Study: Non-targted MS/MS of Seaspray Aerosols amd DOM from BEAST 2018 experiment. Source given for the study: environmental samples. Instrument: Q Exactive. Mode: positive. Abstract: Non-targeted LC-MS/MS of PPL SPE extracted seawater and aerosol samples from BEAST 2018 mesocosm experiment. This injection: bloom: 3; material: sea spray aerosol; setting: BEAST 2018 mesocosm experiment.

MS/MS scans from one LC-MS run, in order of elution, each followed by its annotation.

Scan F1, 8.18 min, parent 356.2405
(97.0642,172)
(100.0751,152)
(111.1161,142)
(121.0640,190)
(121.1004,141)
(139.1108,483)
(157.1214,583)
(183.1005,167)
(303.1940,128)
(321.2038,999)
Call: Likely formula C19H30O5 ([M+NH4]+, ion C19H34NO5+). Class: Organooxygen compounds. (p = 0.92).
Peak formulas, by exact mass: 321.2038 = C19H29O4+ | 303.1940 = C19H27O3+ | 183.1005 = C10H15O3+ | 157.1214 = C9H17O2+ | 139.1108 = C9H15O+ | 121.1004 = C9H13+ | 121.0640 = C8H9O+ | 111.1161 = C8H15+ | 97.0642 = C6H9O+

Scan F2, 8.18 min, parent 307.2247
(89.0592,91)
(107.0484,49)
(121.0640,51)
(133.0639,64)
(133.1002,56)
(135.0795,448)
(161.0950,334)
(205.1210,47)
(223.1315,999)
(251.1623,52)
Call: Ion formula C19H31O3+; adduct and structure open. (p = 1.00).
Peak formulas, by exact mass: 251.1623 = C15H23O3+ | 223.1315 = C13H19O3+ | 205.1210 = C13H17O2+ | 161.0950 = C11H13O+ | 135.0795 = C9H11O+ | 133.1002 = C10H13+ | 133.0639 = C9H9O+ | 121.0640 = C8H9O+ | 107.0484 = C7H7O+

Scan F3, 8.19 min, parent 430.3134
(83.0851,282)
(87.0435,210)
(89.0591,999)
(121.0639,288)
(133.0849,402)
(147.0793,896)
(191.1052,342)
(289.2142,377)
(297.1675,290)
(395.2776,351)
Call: Likely formula C23H40O6 ([M+NH4]+, ion C23H44NO6+). (p = 0.99).
Peak formulas, by exact mass: 395.2776 = C23H39O5+ | 191.1052 = C12H15O2+ | 147.0793 = C10H11O+ | 121.0639 = C8H9O+ | 87.0435 = C4H7O2+ | 83.0851 = C6H11+
